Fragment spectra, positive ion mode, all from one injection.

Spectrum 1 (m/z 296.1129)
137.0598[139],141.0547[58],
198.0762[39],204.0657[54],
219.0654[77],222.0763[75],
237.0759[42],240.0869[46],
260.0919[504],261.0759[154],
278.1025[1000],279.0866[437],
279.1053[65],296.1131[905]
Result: Likely formula C14H17NO6 ([M+H]+, ion C14H18NO6+). Estimated probability 0.95. Retention time: 1.9 min.
Fragment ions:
137.0598 C8H9O2+
141.0547 C7H9O3+
204.0657 C11H10NO3+ (loss of C3H8O3)
219.0654 C12H11O4+ (loss of C2H7NO2)
222.0763 C11H12NO4+ (loss of C3H6O2)
237.0759 C12H13O5+ (loss of C2H5NO)
240.0869 C11H14NO5+ (loss of C3H4O)
260.0919 C14H14NO4+ (loss of 2 H2O)
261.0759 C14H13O5+ (loss of H2O + NH3)
278.1025 C14H16NO5+ (loss of H2O)
279.0866 C14H15O6+ (loss of NH3)
296.1131 C14H18NO6+ (precursor)

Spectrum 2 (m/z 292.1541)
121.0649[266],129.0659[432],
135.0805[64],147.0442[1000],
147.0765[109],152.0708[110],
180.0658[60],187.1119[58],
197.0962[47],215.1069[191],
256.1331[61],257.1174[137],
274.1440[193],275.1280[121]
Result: Composition C16H22NO4+; not identified further. Estimated probability 0.91. Retention time: 1.7 min.
Fragment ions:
121.0649 C8H9O+
135.0805 C9H11O+
147.0442 C9H7O2+
152.0708 C8H10NO2+
180.0658 C9H10NO3+
187.1119 C13H15O+
197.0962 C14H13O+ (loss of C2H9NO3)
215.1069 C14H15O2+ (loss of C2H7NO2)
256.1331 C16H18NO2+ (loss of 2 H2O)
257.1174 C16H17O3+ (loss of H2O + NH3)
274.1440 C16H20NO3+ (loss of H2O)
275.1280 C16H19O4+ (loss of NH3)
Candidates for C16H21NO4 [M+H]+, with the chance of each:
O=C(O)CCCCCCNC(=O)C=Cc1ccc(O)cc1 0.19
none of these 0.81

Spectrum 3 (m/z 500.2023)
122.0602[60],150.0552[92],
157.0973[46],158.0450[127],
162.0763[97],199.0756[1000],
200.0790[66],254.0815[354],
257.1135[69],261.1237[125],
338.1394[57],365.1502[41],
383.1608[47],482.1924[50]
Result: Likely formula C25H29N3O8 ([M+H]+, ion C25H30N3O8+). Estimated probability 0.97. Retention time: 1.5 min.
Fragment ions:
122.0602 C7H8NO+
150.0552 C8H8NO2+
157.0973 C7H13N2O2+
158.0450 C6H8NO4+
162.0763 C6H12NO4+
199.0756 C13H11O2+
254.0815 C15H12NO3+
257.1135 C11H17N2O5+
261.1237 C14H17N2O3+
338.1394 C20H20NO4+
365.1502 C21H21N2O4+
383.1608 C21H23N2O5+
482.1924 C25H28N3O7+ (loss of H2O)

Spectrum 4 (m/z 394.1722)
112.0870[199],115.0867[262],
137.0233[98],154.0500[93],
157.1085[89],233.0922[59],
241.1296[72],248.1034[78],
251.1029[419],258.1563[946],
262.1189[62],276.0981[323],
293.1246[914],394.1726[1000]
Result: Likely formula C17H23N5O6 ([M+H]+, ion C17H24N5O6+). Estimated probability 0.96. Retention time: 1.8 min.
Fragment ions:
112.0870 C5H10N3+
115.0867 C5H11N2O+
137.0233 C7H5O3+
154.0500 C7H8NO3+
157.1085 C6H13N4O+
233.0922 C12H13N2O3+
241.1296 C10H17N4O3+
248.1034 C12H14N3O3+
251.1029 C12H15N2O4+
258.1563 C10H20N5O3+
262.1189 C13H16N3O3+
276.0981 C13H14N3O4+
293.1246 C13H17N4O4+
394.1726 C17H24N5O6+ (precursor)

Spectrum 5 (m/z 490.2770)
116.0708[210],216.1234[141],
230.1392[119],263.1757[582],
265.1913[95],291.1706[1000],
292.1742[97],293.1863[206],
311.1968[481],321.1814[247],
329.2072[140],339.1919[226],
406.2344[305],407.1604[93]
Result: No annotation. Retention time: 1.8 min.

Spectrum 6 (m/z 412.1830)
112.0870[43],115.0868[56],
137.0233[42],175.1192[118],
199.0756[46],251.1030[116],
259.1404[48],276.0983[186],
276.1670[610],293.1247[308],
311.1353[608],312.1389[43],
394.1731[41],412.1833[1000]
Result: Likely formula C17H25N5O7 ([M+H]+, ion C17H26N5O7+). Estimated probability 1.00. Retention time: 1.4 min.
Fragment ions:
112.0870 C5H10N3+
115.0868 C5H11N2O+
137.0233 C7H5O3+
175.1192 C6H15N4O2+
199.0756 C13H11O2+
251.1030 C12H15N2O4+
259.1404 C10H19N4O4+
276.0983 C13H14N3O4+
276.1670 C10H22N5O4+
293.1247 C13H17N4O4+
311.1353 C13H19N4O5+
394.1731 C17H24N5O6+ (loss of H2O)
412.1833 C17H26N5O7+ (precursor)
Candidates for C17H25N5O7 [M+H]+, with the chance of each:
Benarthin, CC(O)C(NC(=O)C(CCCNC(=N)N)NC(=O)c1cccc(O)c1O)C(=O)O 0.47
none of these 0.53

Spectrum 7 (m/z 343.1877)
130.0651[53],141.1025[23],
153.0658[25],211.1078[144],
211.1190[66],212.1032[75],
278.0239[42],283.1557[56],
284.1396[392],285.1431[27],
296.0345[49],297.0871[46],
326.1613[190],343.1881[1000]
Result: Likely formula C17H22N6O2 ([M+H]+, ion C17H23N6O2+). Estimated probability 0.93. Retention time: 1.1 min.
Fragment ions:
130.0651 C9H8N+
141.1025 C7H13N2O+
153.0658 C7H9N2O2+
211.1190 C9H15N4O2+
283.1557 C16H19N4O+ (loss of CH4N2O)
284.1396 C16H18N3O2+ (loss of CH5N3)
326.1613 C17H20N5O2+ (loss of NH3)
343.1881 C17H23N6O2+ (precursor)

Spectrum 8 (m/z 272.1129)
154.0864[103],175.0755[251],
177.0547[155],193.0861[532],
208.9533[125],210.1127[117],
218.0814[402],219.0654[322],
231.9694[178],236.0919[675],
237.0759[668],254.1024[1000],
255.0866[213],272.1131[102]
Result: Likely formula C12H17NO6 ([M+H]+, ion C12H18NO6+). Estimated probability 0.91. Retention time: 1.0 min.
Fragment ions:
154.0864 C8H12NO2+
175.0755 C11H11O2+ (loss of CH7NO4)
177.0547 C10H9O3+ (loss of C2H9NO3)
193.0861 C11H13O3+ (loss of CH5NO3)
210.1127 C11H16NO3+ (loss of CH2O3)
218.0814 C12H12NO3+ (loss of 3 H2O)
219.0654 C12H11O4+ (loss of 2 H2O + NH3)
236.0919 C12H14NO4+ (loss of 2 H2O)
237.0759 C12H13O5+ (loss of H2O + NH3)
254.1024 C12H16NO5+ (loss of H2O)
255.0866 C12H15O6+ (loss of NH3)
272.1131 C12H18NO6+ (precursor)

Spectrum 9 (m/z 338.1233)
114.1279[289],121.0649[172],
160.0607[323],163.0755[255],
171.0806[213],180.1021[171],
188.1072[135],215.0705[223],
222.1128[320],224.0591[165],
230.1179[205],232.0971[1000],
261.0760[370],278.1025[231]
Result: Likely formula C16H19NO7 ([M+H]+, ion C16H20NO7+). Estimated probability 0.83. Retention time: 1.8 min.
Fragment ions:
121.0649 C8H9O+
160.0607 C6H10NO4+
163.0755 C10H11O2+
171.0806 C12H11O+
180.1021 C10H14NO2+
188.1072 C12H14NO+
215.0705 C13H11O3+
222.1128 C12H16NO3+
230.1179 C14H16NO2+
232.0971 C13H14NO3+
261.0760 C14H13O5+ (loss of C2H7NO2)
278.1025 C14H16NO5+ (loss of C2H4O2)

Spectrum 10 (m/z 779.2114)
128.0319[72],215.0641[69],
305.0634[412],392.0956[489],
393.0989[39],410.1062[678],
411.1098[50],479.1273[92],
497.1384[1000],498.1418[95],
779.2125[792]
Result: Unassigned. Retention time: 1.8 min.

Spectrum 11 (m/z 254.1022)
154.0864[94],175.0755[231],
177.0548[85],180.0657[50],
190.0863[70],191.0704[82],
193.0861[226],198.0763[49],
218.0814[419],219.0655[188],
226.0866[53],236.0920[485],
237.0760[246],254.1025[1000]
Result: Composition C12H16NO5+; not identified further. Estimated probability 1.00. Retention time: 1.4 min.
Fragment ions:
154.0864 C8H12NO2+
175.0755 C11H11O2+ (loss of CH5NO3)
177.0548 C10H9O3+ (loss of C2H7NO2)
180.0657 C9H10NO3+ (loss of C3H6O2)
190.0863 C11H12NO2+ (loss of CH2O2 + H2O)
191.0704 C11H11O3+ (loss of CH5NO2)
193.0861 C11H13O3+ (loss of CH3NO2)
198.0763 C9H12NO4+ (loss of C3H4O)
218.0814 C12H12NO3+ (loss of 2 H2O)
219.0655 C12H11O4+ (loss of H2O + NH3)
236.0920 C12H14NO4+ (loss of H2O)
237.0760 C12H13O5+ (loss of NH3)
254.1025 C12H16NO5+ (precursor)

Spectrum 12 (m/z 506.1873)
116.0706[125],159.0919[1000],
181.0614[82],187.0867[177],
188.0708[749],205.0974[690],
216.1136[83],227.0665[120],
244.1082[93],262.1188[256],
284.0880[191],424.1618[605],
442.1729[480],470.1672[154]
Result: Likely formula C22H27N5O9 ([M+H]+, ion C22H28N5O9+). Estimated probability 1.00. Retention time: 2.0 min.
Fragment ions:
116.0706 C5H10NO2+
159.0919 C10H11N2+
181.0614 C8H9N2O3+
187.0867 C11H11N2O+
188.0708 C11H10NO2+
205.0974 C11H13N2O2+
216.1136 C12H14N3O+
227.0665 C9H11N2O5+
244.1082 C13H14N3O2+
262.1188 C13H16N3O3+
284.0880 C11H14N3O6+
442.1729 C21H24N5O6+ (loss of CH2O2 + H2O)
470.1672 C22H24N5O7+ (loss of 2 H2O)
Candidates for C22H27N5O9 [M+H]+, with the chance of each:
NC(CCC(=O)O)C(=O)NC(CC(=O)O)C(=O)NCC(=O)NC(Cc1c[nH]c2ccccc12)C(=O)O (in silico) 0.16
none of these 0.84

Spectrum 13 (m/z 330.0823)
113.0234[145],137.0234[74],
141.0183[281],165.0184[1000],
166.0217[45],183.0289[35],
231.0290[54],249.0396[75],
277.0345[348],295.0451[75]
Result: Composition C13H16NO9+; not identified further. Estimated probability 0.99. Retention time: 1.6 min.
Fragment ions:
113.0234 C5H5O3+
137.0234 C7H5O3+
141.0183 C6H5O4+
165.0184 C8H5O4+
231.0290 C12H7O5+ (loss of CH9NO4)
249.0396 C12H9O6+ (loss of CH7NO3)
277.0345 C13H9O7+ (loss of 2 H2O + NH3)
295.0451 C13H11O8+ (loss of H2O + NH3)

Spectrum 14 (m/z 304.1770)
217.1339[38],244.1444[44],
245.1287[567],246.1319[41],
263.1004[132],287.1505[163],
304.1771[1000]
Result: Likely formula C15H21N5O2 ([M+H]+, ion C15H22N5O2+). Estimated probability 0.98. Retention time: 0.9 min.
Fragment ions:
217.1339 C13H17N2O+ (loss of C2H5N3O)
244.1444 C14H18N3O+ (loss of CH4N2O)
245.1287 C14H17N2O2+ (loss of CH5N3)
287.1505 C15H19N4O2+ (loss of NH3)
304.1771 C15H22N5O2+ (precursor)
Candidates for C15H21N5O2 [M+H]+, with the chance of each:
N=C(N)NCCCC1NC(=O)C(Cc2ccccc2)NC1=O 0.45
none of these 0.55

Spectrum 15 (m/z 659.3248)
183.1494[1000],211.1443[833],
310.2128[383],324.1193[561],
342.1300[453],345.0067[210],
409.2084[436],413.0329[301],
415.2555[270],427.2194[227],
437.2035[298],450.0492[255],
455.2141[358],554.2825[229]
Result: Likely formula C28H46N6O12 ([M+H]+, ion C28H47N6O12+). Estimated probability 0.98. Retention time: 2.0 min.
Fragment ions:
183.1494 C10H19N2O+
211.1443 C11H19N2O2+
310.2128 C16H28N3O3+
324.1193 C14H18N3O6+
345.0067 C8H5N6O10+
554.2825 C25H40N5O9+

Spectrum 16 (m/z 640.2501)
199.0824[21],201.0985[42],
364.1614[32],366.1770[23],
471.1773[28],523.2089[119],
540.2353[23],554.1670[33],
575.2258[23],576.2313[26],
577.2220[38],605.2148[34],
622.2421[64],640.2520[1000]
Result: Formula only (level 4): C31H32F3N7O5, [M+H]+. Retention time: 2.0 min.
Fragment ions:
199.0824 C7H11N4O3+
554.1670 C27H23F3N5O5+ (loss of C4H10N2)
577.2220 C29H29F2N7O4+•
605.2148 C31H28F3N6O4+ (loss of H2O + NH3)
622.2421 C31H31F3N7O4+ (loss of H2O)
640.2520 C31H33F3N7O5+ (precursor)

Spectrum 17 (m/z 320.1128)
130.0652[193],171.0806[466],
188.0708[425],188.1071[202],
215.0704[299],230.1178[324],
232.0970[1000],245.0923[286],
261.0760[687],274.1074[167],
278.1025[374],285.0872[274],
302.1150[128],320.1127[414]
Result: Likely formula C16H17NO6 ([M+H]+, ion C16H18NO6+). Estimated probability 0.95. Retention time: 1.7 min.
Fragment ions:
130.0652 C9H8N+
171.0806 C12H11O+
188.0708 C11H10NO2+
188.1071 C12H14NO+
215.0704 C13H11O3+
230.1178 C14H16NO2+ (loss of C2H2O4)
232.0970 C13H14NO3+ (loss of C3H4O3)
261.0760 C14H13O5+ (loss of C2H5NO)
274.1074 C15H16NO4+ (loss of CH2O2)
278.1025 C14H16NO5+ (loss of C2H2O)
320.1127 C16H18NO6+ (precursor)

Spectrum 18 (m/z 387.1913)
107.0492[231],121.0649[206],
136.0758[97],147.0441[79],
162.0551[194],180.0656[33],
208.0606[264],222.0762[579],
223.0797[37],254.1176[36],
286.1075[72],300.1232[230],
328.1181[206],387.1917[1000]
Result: Likely formula C21H27N2O5 ([M]+, ion C21H27N2O5+). Estimated probability 0.95. Retention time: 1.8 min.
Fragment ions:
107.0492 C7H7O+
121.0649 C8H9O+
136.0758 C8H10NO+
147.0441 C9H7O2+
162.0551 C9H8NO2+
180.0656 C9H10NO3+
208.0606 C10H10NO4+
222.0762 C11H12NO4+
254.1176 C16H16NO2+
286.1075 C16H16NO4+
300.1232 C17H18NO4+ (loss of C4H9NO)
328.1181 C18H18NO5+ (loss of C3H9N)
387.1917 C21H27N2O5+ (precursor)
Candidates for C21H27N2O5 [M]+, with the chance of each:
C[N+](C)(C)C(Cc1ccc(O)cc1)C(=O)NC(Cc1ccc(O)cc1)C(=O)O (in silico) 0.22
none of these 0.78

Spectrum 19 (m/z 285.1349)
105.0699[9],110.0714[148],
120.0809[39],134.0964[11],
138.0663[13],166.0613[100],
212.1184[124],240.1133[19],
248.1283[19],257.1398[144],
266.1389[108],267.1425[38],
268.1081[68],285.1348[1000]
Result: Ion formula probably C15H17N4O2+. Estimated probability 0.70. Retention time: 0.9 min.
Fragment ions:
105.0699 C8H9+
110.0714 C5H8N3+
120.0809 C8H10N+
134.0964 C9H12N+
138.0663 C6H8N3O+
166.0613 C7H8N3O2+
212.1184 C13H14N3+ (loss of C2H3NO2)
240.1133 C14H14N3O+ (loss of CH3NO)
257.1398 C14H17N4O+ (loss of CO)
268.1081 C15H14N3O2+ (loss of NH3)
285.1348 C15H17N4O2+ (precursor)
Candidates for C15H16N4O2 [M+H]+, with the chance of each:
CYCLO(-HIS-PHE), O=C1NC(Cc2cnc[nH]2)C(=O)NC1Cc1ccccc1 0.34
none of these 0.66

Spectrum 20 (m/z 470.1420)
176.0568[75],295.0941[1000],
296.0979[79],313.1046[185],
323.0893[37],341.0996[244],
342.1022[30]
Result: Likely formula C20H19N7O7 ([M+H]+, ion C20H20N7O7+). Estimated probability 0.98. Retention time: 1.6 min.
Fragment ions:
176.0568 C7H6N5O+
341.0996 C15H13N6O4+
Candidates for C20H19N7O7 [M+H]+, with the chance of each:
N=c1nc(O)c2nc(CN(C=O)c3ccc(C(=O)NC(CCC(=O)O)C(=O)O)cc3)cnc2[nH]1 0.45
none of these 0.55

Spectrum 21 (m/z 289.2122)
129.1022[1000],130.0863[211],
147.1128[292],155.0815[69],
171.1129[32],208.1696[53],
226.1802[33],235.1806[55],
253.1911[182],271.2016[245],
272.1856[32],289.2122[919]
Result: Likely formula C14H28N2O4 ([M+H]+, ion C14H29N2O4+). Estimated probability 0.99. Retention time: 2.0 min.
Fragment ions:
129.1022 C6H13N2O+
130.0863 C6H12NO2+
147.1128 C6H15N2O2+
155.0815 C7H11N2O2+
208.1696 C13H22NO+ (loss of CH7NO3)
235.1806 C14H23N2O+ (loss of 3 H2O)
253.1911 C14H25N2O2+ (loss of 2 H2O)
271.2016 C14H27N2O3+ (loss of H2O)
289.2122 C14H29N2O4+ (precursor)
Candidates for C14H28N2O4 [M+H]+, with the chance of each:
CCCCCC(O)CC(=O)NC(CCCCN)C(=O)O (in silico) 0.17
none of these 0.83

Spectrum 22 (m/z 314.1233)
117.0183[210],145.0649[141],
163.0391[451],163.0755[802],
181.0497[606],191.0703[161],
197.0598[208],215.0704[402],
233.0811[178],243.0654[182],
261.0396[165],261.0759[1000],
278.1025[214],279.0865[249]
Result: Composition C14H20NO7+; not identified further. Estimated probability 0.99. Retention time: 1.5 min.
Fragment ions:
117.0183 C4H5O4+
145.0649 C10H9O+
163.0391 C9H7O3+
163.0755 C10H11O2+
181.0497 C9H9O4+
191.0703 C11H11O3+
197.0598 C13H9O2+
215.0704 C13H11O3+ (loss of CH9NO4)
233.0811 C13H13O4+ (loss of CH7NO3)
243.0654 C14H11O4+ (loss of H9NO3)
261.0759 C14H13O5+ (loss of 2 H2O + NH3)
278.1025 C14H16NO5+ (loss of 2 H2O)
279.0865 C14H15O6+ (loss of H2O + NH3)

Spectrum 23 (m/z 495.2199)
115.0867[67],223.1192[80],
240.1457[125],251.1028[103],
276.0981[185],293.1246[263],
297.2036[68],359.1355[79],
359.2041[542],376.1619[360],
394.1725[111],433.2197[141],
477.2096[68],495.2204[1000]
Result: Likely formula C21H30N6O8 ([M+H]+, ion C21H31N6O8+). Estimated probability 1.00. Retention time: 1.4 min.
Fragment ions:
115.0867 C5H11N2O+
223.1192 C10H15N4O2+
276.0981 C13H14N3O4+
359.1355 C17H19N4O5+
359.2041 C14H27N6O5+
376.1619 C17H22N5O5+
394.1725 C17H24N5O6+
433.2197 C20H29N6O5+ (loss of CH2O3)
477.2096 C21H29N6O7+ (loss of H2O)
495.2204 C21H31N6O8+ (precursor)

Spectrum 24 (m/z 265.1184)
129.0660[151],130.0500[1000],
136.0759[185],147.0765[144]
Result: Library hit: Phenylacetylglutamine; C13H16N2O4; [M+H]+; NC(=O)CCC(NC(=O)Cc1ccccc1)C(=O)O. No standard was run, so an isomer is possible. Retention time: 1.8 min.
Fragment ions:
129.0660 C5H9N2O2+
130.0500 C5H8NO3+ (piece *C(CCC(N)=O)C(=O)O)
136.0759 C8H10NO+ (piece *NC(=O)Cc1ccccc1)
147.0765 C5H11N2O3+ (piece *NC(CCC(N)=O)C(=O)O)

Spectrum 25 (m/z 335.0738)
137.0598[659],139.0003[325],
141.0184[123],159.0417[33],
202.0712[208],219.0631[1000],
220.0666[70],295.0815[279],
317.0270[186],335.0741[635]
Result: Likely formula C14H16O8 ([M+Na]+, ion C14H16NaO8+). Estimated probability 0.98. Retention time: 1.7 min.
Fragment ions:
137.0598 C8H9O2+
139.0003 C4H4NaO4+
141.0184 C6H5O4+
219.0631 C10H12NaO4+
295.0815 C14H15O7+ (loss of HNaO)
335.0741 C14H16NaO8+ (precursor)

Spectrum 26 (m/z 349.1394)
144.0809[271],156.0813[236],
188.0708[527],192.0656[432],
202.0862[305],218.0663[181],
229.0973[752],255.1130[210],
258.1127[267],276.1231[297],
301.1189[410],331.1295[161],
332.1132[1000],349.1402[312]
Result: Composition C17H21N2O6+; not identified further. Estimated probability 1.00. Retention time: 0.9 min.
Fragment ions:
144.0809 C10H10N+
156.0813 C11H10N+
188.0708 C11H10NO2+
192.0656 C10H10NO3+
202.0862 C12H12NO2+
218.0663 C8H12NO6+
229.0973 C13H13N2O2+
255.1130 C15H15N2O2+ (loss of C2H6O4)
258.1127 C15H16NO3+ (loss of C2H5NO3)
276.1231 C15H18NO4+ (loss of C2H3NO2)
301.1189 C16H17N2O4+ (loss of CH4O2)
331.1295 C17H19N2O5+ (loss of H2O)
332.1132 C17H18NO6+ (loss of NH3)
349.1402 C17H21N2O6+ (precursor)

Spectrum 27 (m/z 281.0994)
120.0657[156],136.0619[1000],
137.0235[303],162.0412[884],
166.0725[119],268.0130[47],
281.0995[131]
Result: Likely formula C10H12N6O4 ([M+H]+, ion C10H13N6O4+). Estimated probability 0.97. Retention time: 1.0 min.
Fragment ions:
120.0657 C4H10NO3+
136.0619 C5H6N5+
162.0412 C6H4N5O+
166.0725 C6H8N5O+
281.0995 C10H13N6O4+ (precursor)
Candidates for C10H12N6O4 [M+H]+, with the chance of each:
3-hydroxy-2-(7H-purin-6-ylcarbamoylamino)butanoic acid, CC(O)C(NC(=O)Nc1ncnc2nc[nH]c12)C(=O)O 0.50
none of these 0.50

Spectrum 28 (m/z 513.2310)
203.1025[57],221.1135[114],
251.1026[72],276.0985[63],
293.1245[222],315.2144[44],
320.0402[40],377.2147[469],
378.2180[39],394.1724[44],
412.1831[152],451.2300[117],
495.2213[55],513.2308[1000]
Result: Likely formula C21H32N6O9 ([M+H]+, ion C21H33N6O9+). Estimated probability 0.98. Retention time: 1.1 min.
Fragment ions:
203.1025 C8H15N2O4+
221.1135 C8H17N2O5+
251.1026 C12H15N2O4+
276.0985 C13H14N3O4+
315.2144 C13H27N6O3+
377.2147 C14H29N6O6+
394.1724 C17H24N5O6+
412.1831 C17H26N5O7+
451.2300 C20H31N6O6+ (loss of CH2O3)
495.2213 C21H31N6O8+ (loss of H2O)
513.2308 C21H33N6O9+ (precursor)
Candidates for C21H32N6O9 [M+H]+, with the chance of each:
CC(O)C(NC(=O)C(NC(=O)C(CCCNC(=N)N)NC(=O)c1cccc(O)c1O)C(C)O)C(=O)O (in silico) 0.10
none of these 0.90

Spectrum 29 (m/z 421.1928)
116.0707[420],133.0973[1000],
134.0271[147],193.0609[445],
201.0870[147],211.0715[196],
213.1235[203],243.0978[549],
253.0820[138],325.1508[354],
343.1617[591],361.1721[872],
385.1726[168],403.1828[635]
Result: C16H28N4O9, [M+H]+: Schizokinen or an isomer (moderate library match). C(CCNC(=O)CC(O)(CC(=O)NCCCN(O)C(C)=O)C(=O)O)N(O)C(C)=O. Retention time: 0.9 min.
Fragment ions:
116.0707 C5H10NO2+
133.0973 C5H13N2O2+
193.0609 C9H9N2O3+
201.0870 C8H13N2O4+
211.0715 C9H11N2O4+
243.0978 C10H15N2O5+
343.1617 C14H23N4O6+ (loss of C2H6O3)
361.1721 C14H25N4O7+ (loss of C2H4O2)
403.1828 C16H27N4O8+ (loss of H2O)

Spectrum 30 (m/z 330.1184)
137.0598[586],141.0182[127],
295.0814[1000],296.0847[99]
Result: Composition C14H20NO8+; not identified further. Estimated probability 0.99. Retention time: 1.7 min.
Fragment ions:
137.0598 C8H9O2+
141.0182 C6H5O4+
295.0814 C14H15O7+ (loss of H2O + NH3)

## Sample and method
Species: Streptomyces sp.
Mass spectrometer: Q Exactive
Sample: time: 14 days; method: C18 reversed phase, positive mode DDA, Q Exactive; extract: methanol; material: culture extract; medium: ISP-2 agar
Data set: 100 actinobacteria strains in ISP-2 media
Tags: Streptomyces, Natural Products, Actinobacteria
Repository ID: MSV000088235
